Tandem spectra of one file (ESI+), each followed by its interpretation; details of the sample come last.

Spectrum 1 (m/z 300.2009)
HIGH (> 25 %): 89.060 [C4H9O2+], 116.071, 133.086 [C6H13O3+], 283.176 [C12H27O7+]
MID (5–25 %): 70.065, 86.097, 157.133, 177.112, 183.101 [C10H15O3+], 219.138, 247.133, 265.143
LOW (≤ 5 %): 87.044 [C4H7O2+], 145.101, 173.096, 201.127
-> The ion is C12H30NO7+. Class: Organooxygen compounds. RT = 86 s

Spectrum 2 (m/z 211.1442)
HIGH (> 25 %): 105.034 [C7H5O+], 149.060, 193.134 [C11H17N2O+], 211.144 [C11H19N2O2+ (precursor)]
MID (5–25 %): 84.960, 87.044 [C4H7O2+], 89.060, 99.044 [C5H7O2+], 165.139 [C10H17N2+], 167.070, 175.096, 179.064, 193.085
LOW (≤ 5 %): 56.965, 81.070, 93.070, 95.049 [C6H7O+], 109.065 [C7H9O+], 119.086, 123.081 [C8H11O+], 133.101, 151.075 [C9H11O2+], 165.091 [C10H13O2+], 170.059, 175.075, 194.082, 194.137, 201.007
-> The ion is C11H19N2O2+. RT = 87 s

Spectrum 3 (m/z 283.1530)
HIGH (> 25 %): 89.060 [C4H9O2+], 133.086 [C6H13O3+], 219.138 [C14H19O2+], 283.149
MID (5–25 %): 73.029 [C3H5O2+], 87.044 [C4H7O2+], 105.070 [C8H9+], 119.085 [C9H11+], 131.086 [C10H11+], 133.101 [C10H13+], 143.085 [C11H11+], 145.101 [C11H13+], 155.086 [C12H11+], 157.101 [C12H13+], 159.081, 159.117 [C12H15+], 161.096 [C11H13O+], 173.096 [C12H13O+], 173.132 [C13H17+], 177.112 [C8H17O4+], 183.117 [C14H15+], 191.106 [C12H15O2+], 193.122 [C12H17O2+], 201.127 [C14H17O+], 229.122 [C15H17O2+], 239.149, 247.133 [C15H19O3+], 265.142 [C15H21O4+]
LOW (≤ 5 %): 93.070, 107.085 [C8H11+], 147.080 [C10H11O+], 161.132, 171.081, 171.116, 175.112, 187.112
-> The ion is C15H23O5+. This ion alone may not settle the call. RT = 87 s

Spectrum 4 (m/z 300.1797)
HIGH (> 25 %): 89.060 [C4H9O2+], 116.071, 133.086 [C6H13O3+], 219.138 [C14H19O2+], 283.175
MID (5–25 %): 70.065, 86.096, 145.101 [C11H13+], 157.101 [C12H13+], 157.134, 159.117 [C12H15+], 173.096 [C12H13O+], 173.132 [C13H17+], 177.112 [C8H17O4+], 183.117 [C14H15+], 191.106 [C12H15O2+], 201.127 [C14H17O+], 229.122 [C15H17O2+], 247.133 [C15H19O3+], 265.143 [C15H21O4+], 283.152, 300.178 [C15H26NO5+ (precursor)]
LOW (≤ 5 %): 87.044 [C4H7O2+], 131.085, 185.129, 193.122, 195.122
-> The ion is C15H26NO5+. RT = 88 s

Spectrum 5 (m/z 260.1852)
HIGH (> 25 %): 86.060, 125.096 [C8H13O+], 143.107 [C8H15O2+]
MID (5–25 %): 70.065, 84.081, 86.096, 93.070 [C7H9+], 95.049 [C6H7O+], 95.086 [C7H11+], 97.065 [C6H9O+], 99.044 [C5H7O2+], 107.086 [C8H11+], 109.065 [C7H9O+], 114.055, 121.065 [C8H9O+], 123.080 [C8H11O+], 126.091, 129.103, 139.075 [C8H11O2+], 141.102, 151.076, 160.060 [C6H10NO4+], 165.091 [C10H13O2+], 166.086, 167.070, 201.112 [C10H17O4+], 225.112, 226.108, 242.175 [C13H24NO3+], 260.185 [C13H26NO4+ (precursor)]
LOW (≤ 5 %): 71.049, 111.081 [C7H11O+], 179.106, 187.059, 189.091, 207.138
-> The ion is C13H26NO4+. RT = 90 s

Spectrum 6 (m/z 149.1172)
HIGH (> 25 %): 59.050 [C3H7O+], 73.065 [C4H9O+], 105.033
MID (5–25 %): 87.044 [C4H7O2+], 122.019
LOW (≤ 5 %): 57.034 [C3H5O+], 86.060, 99.003, 132.004, 132.066
-> Ion C7H17O3+, likely [M+H]+ of C7H16O3; structure open. Class: Organooxygen compounds. RT = 91 s

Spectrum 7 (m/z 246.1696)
HIGH (> 25 %): 86.024 [C3H4NO2+], 86.096 [C5H12N+], 132.029 [C4H6NO4+]
MID (5–25 %): 71.086 [C5H11+], 99.080 [C6H11O+], 102.055 [C4H8NO2+], 104.034 [C3H6NO3+], 200.128 [C10H18NO3+]
LOW (≤ 5 %): 76.040, 87.100, 183.102 [C10H15O3+], 211.096
-> The ion is C12H24NO4+. Class: Carboxylic acids and derivatives. RT = 92 s

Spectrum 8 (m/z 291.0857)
HIGH (> 25 %): 123.044 [C7H7O2+], 139.039 [C7H7O3+]
MID (5–25 %): 147.044 [C9H7O2+], 165.055 [C9H9O3+], 207.065 [C11H11O4+]
LOW (≤ 5 %): 140.042, 161.060 [C10H9O2+], 179.070 [C10H11O3+], 291.086 [C15H15O6+ (precursor)]
-> [M+H]+ of epicatechin (C15H14O6); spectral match. Oc1cc(O)c2c(c1)OC(c1ccc(O)c(O)c1)C(O)C2 Could also be 3`,4,4`,5,7-Pentahydroxyflavan (Oc1cc(O)c2c(c1)OC(c1ccc(O)c(O)c1)CC2O). RT = 92 s

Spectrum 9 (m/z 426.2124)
HIGH (> 25 %): 167.070 [C9H11O3+]
MID (5–25 %): 73.028 [C3H5O2+], 84.081, 86.096, 120.081, 203.118, 251.121, 345.134 [C19H21O6+]
LOW (≤ 5 %): 70.065, 72.081, 80.948, 84.044, 129.102, 136.076, 344.000
-> Ion C21H32NO8+, likely [M+NH4]+ of C21H28O8; structure open. RT = 93 s

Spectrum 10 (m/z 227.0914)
HIGH (> 25 %): 109.101 [C8H13+], 167.070 [C9H11O3+], 178.062 [C10H10O3+•], 209.081 [C11H13O4+]
MID (5–25 %): 67.055 [C5H7+], 71.049 [C4H7O+], 81.070 [C6H9+], 93.070 [C7H9+], 95.049 [C6H7O+], 95.086 [C7H11+], 99.044 [C5H7O2+], 107.085 [C8H11+], 109.065 [C7H9O+], 121.101 [C9H13+], 123.080 [C8H11O+], 125.060 [C7H9O2+], 127.112 [C8H15O+], 133.102, 137.060 [C8H9O2+], 139.075 [C8H11O2+], 149.060 [C9H9O2+], 149.096 [C10H13O+], 151.075 [C9H11O2+], 151.112, 152.047, 153.055 [C8H9O3+], 166.063 [C9H10O3+•], 167.107, 177.055 [C10H9O3+], 181.086 [C10H13O3+], 191.143, 195.065 [C10H11O4+], 203.059, 209.117, 209.152, 227.091 [C11H15O5+ (precursor)]
-> Ion C11H15O5+, likely [M+H]+ of C11H14O5; structure open. RT = 95 s

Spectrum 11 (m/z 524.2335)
HIGH (> 25 %): 185.081 [C9H13O4+], 213.112 [C11H17O4+]
MID (5–25 %): 72.081, 85.028 [C4H5O2+], 86.096, 97.028 [C5H5O2+], 115.039 [C5H7O3+], 136.075, 153.055 [C8H9O3+], 163.075 [C10H11O2+], 167.070 [C9H11O3+], 186.084, 195.101 [C11H15O3+], 209.081 [C11H13O4+], 227.092 [C11H15O5+], 251.091 [C13H15O5+], 281.101 [C14H17O6+]
LOW (≤ 5 %): 133.049, 197.081 [C10H13O4+]
-> The ion is C22H38NO13+. RT = 95 s

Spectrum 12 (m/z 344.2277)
HIGH (> 25 %): 89.060 [C4H9O2+ (*CCOCCO)], 133.086 [C6H13O3+ (*CCOCCOCCO)], 327.201 [C14H31O8+]
MID (5–25 %): 72.081, 86.096, 177.112 [C8H17O4+ (*CCOCCOCCOCCO)], 181.049, 186.124
LOW (≤ 5 %): 87.044, 182.053, 283.174
-> [M+NH4]+ of C14H30O8: heptaethylene glycol, OCCOCCOCCOCCOCCOCCOCCO. Class: Organooxygen compounds. RT = 97 s.
Structure candidates for C14H30O8 [M+NH4]+, most likely first: 0.94 heptaethylene glycol, OCCOCCOCCOCCOCCOCCOCCO; 0.06 not listed

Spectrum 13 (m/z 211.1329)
HIGH (> 25 %): 95.049 [C6H7O+], 99.044 [C5H7O2+], 169.122 [C10H17O2+]
MID (5–25 %): 71.049 [C4H7O+], 87.044 [C4H7O2+], 93.070 [C7H9+], 95.086 [C7H11+], 105.033 [C7H5O+], 109.065 [C7H9O+], 133.101 [C10H13+], 135.080 [C9H11O+], 149.060 [C9H9O2+], 151.112 [C10H15O+], 153.091 [C9H13O2+]
LOW (≤ 5 %): 105.070, 107.085 [C8H11+], 109.101 [C8H13+], 111.080, 119.086, 123.080 [C8H11O+], 137.096 [C9H13O+], 175.112 [C12H15O+], 193.119
-> The ion is C12H19O3+. RT = 98 s

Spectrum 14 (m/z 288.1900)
HIGH (> 25 %): 72.081 [C4H10N+], 86.096 [C5H12N+], 129.102 [C6H13N2O+], 157.097 [C7H13N2O2+]
MID (5–25 %): 132.102 [C6H14NO2+], 143.118 [C7H15N2O+], 189.123 [C8H17N2O3+]
LOW (≤ 5 %): 171.113 [C8H15N2O2+]
-> Ion C13H26N3O4+, likely [M+H]+ of C13H25N3O4; structure open. Class: Carboxylic acids and derivatives. RT = 99 s.
Structure candidates for C13H25N3O4 [M+H]+, most likely first: 0.32 Gly-Val-Leu, CC(C)CC(NC(=O)C(NC(=O)CN)C(C)C)C(=O)O; 0.07 Gly-Val-Ile, CCC(C)C(NC(=O)C(NC(=O)CN)C(C)C)C(=O)O; 0.61 not listed

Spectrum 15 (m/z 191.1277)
HIGH (> 25 %): 97.065 [C6H9O+], 141.091 [C8H13O2+]
MID (5–25 %): 81.070 [C6H9+], 95.086 [C7H11+], 97.028 [C5H5O2+], 123.080 [C8H11O+]
LOW (≤ 5 %): 142.094
-> Ion C9H19O4+, likely [M+H]+ of C9H18O4; structure open. RT = 99 s.
Structure candidates for C9H18O4 [M+H]+, most likely first: 0.04 2-(methoxymethyl)-4,6-dimethyloxane-3,5-diol, COCC1OC(C)C(O)C(C)C1O; 0.04 methyl (6S)-6,8-dihydroxyoctanoate, COC(=O)CCCCC(O)CCO; 0.04 2-(methoxymethyl)-5,6-dimethyloxane-3,4-diol, COCC1OC(C)C(C)C(O)C1O; 0.88 not listed

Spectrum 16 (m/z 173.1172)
HIGH (> 25 %): 97.065 [C6H9O+], 141.091 [C8H13O2+]
MID (5–25 %): 72.081, 81.070 [C6H9+], 95.085 [C7H11+], 122.019, 123.080 [C8H11O+], 126.091, 149.940, 150.014
LOW (≤ 5 %): 55.018, 85.028, 90.903, 98.068, 131.930, 142.094
-> Ion C9H17O3+, likely [M+H]+ of C9H16O3; structure open. RT = 100 s.
Structure candidates for C9H16O3 [M+H]+, most likely first: 0.11 methyl 3-(oxan-3-yl)propanoate, COC(=O)CCC1CCCOC1; 0.89 not listed

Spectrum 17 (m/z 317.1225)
HIGH (> 25 %): 167.070 [C9H11O3+], 182.057 [C9H10O4+•], 185.081 [C9H13O4+], 194.057 [C10H10O4+•], 197.081 [C10H13O4+], 209.081 [C11H13O4+], 263.091 [C14H15O5+]
MID (5–25 %): 61.029 [C2H5O2+], 69.034 [C4H5O+], 72.081, 81.034 [C5H5O+], 84.081, 86.096, 87.044 [C4H7O2+], 91.039 [C3H7O3+], 97.028 [C5H5O2+], 115.039 [C5H7O3+], 153.055 [C8H9O3+], 155.118, 159.113, 166.062, 170.057 [C8H10O4+•], 178.062 [C10H10O3+•], 181.086 [C10H13O3+], 187.108, 192.078, 195.063, 208.073, 219.101 [C13H15O3+], 220.073, 221.081 [C12H13O4+], 223.096 [C12H15O4+], 227.091 [C11H15O5+], 235.096 [C13H15O4+], 251.091 [C13H15O5+], 281.102 [C14H17O6+]
-> Ion C14H21O8+, likely [M+H]+ of C14H20O8; structure open. RT = 100 s

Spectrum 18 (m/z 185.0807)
HIGH (> 25 %): 125.060 [C7H9O2+], 153.055 [C8H9O3+], 154.063 [C8H10O3+•], 185.081 [C9H13O4+ (precursor)]
MID (5–25 %): 84.960, 85.028, 110.036, 121.101, 170.057
LOW (≤ 5 %): 93.070, 107.085, 114.055, 117.980, 126.055, 139.039 [C7H7O3+], 167.107
-> Formula C9H12O4, ion [M+H]+. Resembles 3,4,5-Trimethoxyphenol (COc1cc(O)cc(OC)c1OC) but not peak for peak; possibly an isomer. May be an in-source fragment of scan 17. RT = 101 s

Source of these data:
Source given for the study: environmental samples
MS platform: Q Exactive
Preparation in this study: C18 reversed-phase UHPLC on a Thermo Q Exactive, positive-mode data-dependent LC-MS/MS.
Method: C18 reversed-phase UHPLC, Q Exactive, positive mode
Data set: EMP 500 Metabolomics
MassIVE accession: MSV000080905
